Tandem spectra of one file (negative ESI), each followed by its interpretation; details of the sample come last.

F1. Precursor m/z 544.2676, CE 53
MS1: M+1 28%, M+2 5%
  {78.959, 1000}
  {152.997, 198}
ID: C26H43NO9P-; most likely C26H44NO9P as [M-H]-. No structure assigned. (p = 0.95). RT 504 s.
Peaks:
152.997: C3H6O5P-
78.959: O3P-

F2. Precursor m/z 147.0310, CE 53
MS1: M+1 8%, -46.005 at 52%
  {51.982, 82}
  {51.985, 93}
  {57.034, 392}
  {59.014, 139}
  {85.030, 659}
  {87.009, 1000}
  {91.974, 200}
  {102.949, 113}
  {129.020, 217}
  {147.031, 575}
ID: The ion is C5H7O5-. (p = 0.92). RT 523 s.
Peaks:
147.031: C5H7O5- precursor
129.020: C5H5O4-
87.009: C3H3O3-
85.030: C4H5O2-
59.014: C2H3O2-
57.034: C3H5O-

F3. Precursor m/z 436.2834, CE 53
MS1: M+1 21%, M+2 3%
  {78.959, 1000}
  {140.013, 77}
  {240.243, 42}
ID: C21H43NO6P-; most likely C21H44NO6P as [M-H]-. No structure assigned. (p = 0.98). RT 477 s.
Peaks:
140.013: C2H7NO4P-
78.959: O3P-

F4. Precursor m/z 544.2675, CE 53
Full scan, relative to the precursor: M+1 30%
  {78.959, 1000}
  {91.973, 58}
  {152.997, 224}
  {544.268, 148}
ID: C26H43NO9P-; most likely C26H44NO9P as [M-H]-. No structure assigned. (p = 0.96). RT 493 s.
Peaks:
544.268: C26H43NO9P- precursor
152.997: C3H6O5P-
78.959: O3P-

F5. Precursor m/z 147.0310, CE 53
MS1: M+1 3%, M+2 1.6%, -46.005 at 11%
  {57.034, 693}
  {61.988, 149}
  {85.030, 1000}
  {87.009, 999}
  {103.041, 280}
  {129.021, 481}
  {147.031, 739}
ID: The ion is C5H7O5-. (p = 0.92). RT 390 s.
Peaks:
147.031: C5H7O5- precursor
103.041: C4H7O3-
87.009: C3H3O3-
85.030: C4H5O2-
57.034: C3H5O-

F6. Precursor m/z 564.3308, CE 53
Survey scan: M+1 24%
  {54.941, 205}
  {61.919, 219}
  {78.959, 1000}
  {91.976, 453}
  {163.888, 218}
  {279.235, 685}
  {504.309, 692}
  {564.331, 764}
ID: LPC 18:2, C26H50NO7P, [M+HCOO]-; lysophosphatidylcholine by its class-specific fragments. RT 565 s.
Peaks:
564.331: C27H51NO9P- precursor
279.235: C18H31O2-
78.959: O3P-

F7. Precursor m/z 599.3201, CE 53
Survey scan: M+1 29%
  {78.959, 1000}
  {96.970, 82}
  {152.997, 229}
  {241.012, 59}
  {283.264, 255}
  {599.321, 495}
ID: [M-H]- of LPI 18:0, C27H53O12P (rule-based lipid annotation). Branching and the place of the chain on the backbone are not determined. RT 476 s.
Peaks:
599.321: C27H52O12P- precursor
283.264: C18H35O2-
241.012: C6H10O8P-
152.997: C3H6O5P-
96.970: H2O4P-
78.959: O3P-

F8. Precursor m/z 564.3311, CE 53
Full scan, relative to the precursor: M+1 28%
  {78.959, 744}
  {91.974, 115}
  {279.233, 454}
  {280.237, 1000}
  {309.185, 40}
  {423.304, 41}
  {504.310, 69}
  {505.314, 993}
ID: Level 3: LPC 18:2 | C26H50NO7P | [M+HCOO]-. Double-bond position and branching are not determined. RT 546 s.
Peaks:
504.310: C25H47NO7P-
423.304: C25H44O3P-
309.185: C14H30O5P-
279.233: C18H31O2-
78.959: O3P-

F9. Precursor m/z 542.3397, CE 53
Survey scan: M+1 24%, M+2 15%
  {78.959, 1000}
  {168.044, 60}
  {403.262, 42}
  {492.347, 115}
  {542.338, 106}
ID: Not annotated. RT 566 s.

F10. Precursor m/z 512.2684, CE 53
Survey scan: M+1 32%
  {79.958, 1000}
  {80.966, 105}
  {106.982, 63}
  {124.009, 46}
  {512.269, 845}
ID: C26H42NO7S-; most likely C26H43NO7S as [M-H]-. No structure assigned. Likely class: Steroids and steroid derivatives. (p = 0.99). RT 397 s.
Peaks:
512.269: C26H42NO7S- precursor
124.009: C2H6NO3S-
106.982: C2H3O3S-
80.966: HO3S-
Structure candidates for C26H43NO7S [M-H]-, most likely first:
CC(C=CC(=O)NCCS(=O)(=O)O)C1CCC2C3C(O)C(O)C4CC(O)CCC4(C)C3CCC12C, p=0.09
CC(CCC(=O)NCCS(=O)(=O)O)C1CCC2C3C(O)C=C4CC(O)CCC4(C)C3CC(O)C12C (in silico), p=0.04
other, p=0.87

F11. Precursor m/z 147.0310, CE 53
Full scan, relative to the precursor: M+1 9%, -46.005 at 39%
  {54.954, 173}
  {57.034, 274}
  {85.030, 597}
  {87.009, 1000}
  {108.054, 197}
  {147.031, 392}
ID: The ion is C5H7O5-. (p = 0.92). RT 436 s.
Peaks:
147.031: C5H7O5- precursor
87.009: C3H3O3-
85.030: C4H5O2-
57.034: C3H5O-

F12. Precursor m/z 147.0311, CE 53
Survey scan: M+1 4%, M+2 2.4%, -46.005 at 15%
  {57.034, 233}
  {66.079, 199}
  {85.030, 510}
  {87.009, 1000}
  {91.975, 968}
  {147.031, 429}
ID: The ion is C5H7O5-. (p = 0.91). RT 414 s.
Peaks:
147.031: C5H7O5- precursor
87.009: C3H3O3-
85.030: C4H5O2-
57.034: C3H5O-

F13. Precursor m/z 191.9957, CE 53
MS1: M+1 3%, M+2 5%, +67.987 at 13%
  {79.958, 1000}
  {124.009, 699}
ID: No confident match or formula. RT 666 s.

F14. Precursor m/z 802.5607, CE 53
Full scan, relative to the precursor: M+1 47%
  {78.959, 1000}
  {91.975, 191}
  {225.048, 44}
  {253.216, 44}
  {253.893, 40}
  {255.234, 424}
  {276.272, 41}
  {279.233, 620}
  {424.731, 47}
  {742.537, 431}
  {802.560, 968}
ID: PC 16:0_18:2, C42H80NO8P, [M+HCOO]-; phosphatidylcholine by its class-specific fragments. RT 500 s.
Peaks:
802.560: C43H81NO10P- precursor
279.233: C18H31O2-
255.234: C16H31O2-
78.959: O3P-

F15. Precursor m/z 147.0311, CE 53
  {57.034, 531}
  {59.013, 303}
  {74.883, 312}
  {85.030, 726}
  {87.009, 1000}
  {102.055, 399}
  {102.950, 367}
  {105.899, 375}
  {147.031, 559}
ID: The ion is C5H7O5-. (p = 0.92). RT 969 s.
Peaks:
147.031: C5H7O5- precursor
87.009: C3H3O3-
85.030: C4H5O2-
59.013: C2H3O2-
57.034: C3H5O-

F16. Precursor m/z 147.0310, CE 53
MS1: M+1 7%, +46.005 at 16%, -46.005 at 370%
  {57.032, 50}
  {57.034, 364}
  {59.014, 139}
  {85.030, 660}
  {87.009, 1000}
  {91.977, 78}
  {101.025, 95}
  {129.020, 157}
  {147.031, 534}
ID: The ion is C5H7O5-. (p = 0.92). RT 617 s.
Peaks:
147.031: C5H7O5- precursor
129.020: C5H5O4-
101.025: C4H5O3-
87.009: C3H3O3-
85.030: C4H5O2-
59.014: C2H3O2-
57.034: C3H5O-

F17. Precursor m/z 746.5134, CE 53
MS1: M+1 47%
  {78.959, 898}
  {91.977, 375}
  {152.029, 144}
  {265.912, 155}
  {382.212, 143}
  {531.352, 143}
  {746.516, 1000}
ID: No confident match or formula. RT 414 s.

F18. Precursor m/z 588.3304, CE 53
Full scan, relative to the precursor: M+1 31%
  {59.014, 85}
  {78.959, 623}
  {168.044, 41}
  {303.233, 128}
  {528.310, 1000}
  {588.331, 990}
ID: LPC 20:4, C28H50NO7P, [M+HCOO]-; lysophosphatidylcholine by its class-specific fragments. The chain is known only by its carbons and double bonds. RT 540 s.
Peaks:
588.331: C29H51NO9P- precursor
528.310: C27H47NO7P-
168.044: C4H11NO4P-
78.959: O3P-
59.014: C2H3O2-

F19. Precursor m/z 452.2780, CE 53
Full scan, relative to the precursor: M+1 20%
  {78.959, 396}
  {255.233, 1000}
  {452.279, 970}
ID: Level 3: LPE 16:0 | C21H44NO7P | [M-H]-. Branching and the place of the chain on the backbone are not determined. RT 477 s.
Peaks:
452.279: C21H43NO7P- precursor
255.233: C16H31O2-
78.959: O3P-

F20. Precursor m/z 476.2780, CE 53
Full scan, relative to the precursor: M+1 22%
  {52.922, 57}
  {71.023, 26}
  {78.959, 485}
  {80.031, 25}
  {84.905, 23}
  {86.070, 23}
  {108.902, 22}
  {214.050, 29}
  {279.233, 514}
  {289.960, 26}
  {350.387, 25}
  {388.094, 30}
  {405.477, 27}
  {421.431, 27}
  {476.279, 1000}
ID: Fragments are those of a lysophosphatidylethanolamine. Mass fits LPE 18:2, C23H44NO7P, as [M-H]-. RT 476 s.
Peaks:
476.279: C23H43NO7P- precursor
279.233: C18H31O2-
214.050: C5H13NO6P-
78.959: O3P-

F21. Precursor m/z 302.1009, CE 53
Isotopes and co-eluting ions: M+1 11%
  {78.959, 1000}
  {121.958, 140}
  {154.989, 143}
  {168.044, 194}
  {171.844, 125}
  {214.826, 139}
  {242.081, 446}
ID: The ion is C9H21NO8P-. (p = 1.00). RT 828 s.
Peaks:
242.081: C7H17NO6P-
168.044: C4H11NO4P-
78.959: O3P-

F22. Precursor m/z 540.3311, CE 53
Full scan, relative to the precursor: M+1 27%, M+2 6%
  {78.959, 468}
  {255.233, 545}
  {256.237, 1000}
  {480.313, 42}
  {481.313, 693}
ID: Lipid: LPC 16:0 (C24H50NO7P, [M+HCOO]-). RT 546 s.
Peaks:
480.313: C23H47NO7P-
255.233: C16H31O2-
78.959: O3P-

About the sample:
Source: Rattus norvegicus
MS platform: Thermo Q Exactive Orbitrap
Run details: treatment: vehicle (saline); material: serum; time: 3 weeks treatment; health: chronic social isolation (depression model); group: Chronic social isolation; chromatography: HILIC; SeQuant ZIC-HILIC (150 x 2.1mm,5um)
Data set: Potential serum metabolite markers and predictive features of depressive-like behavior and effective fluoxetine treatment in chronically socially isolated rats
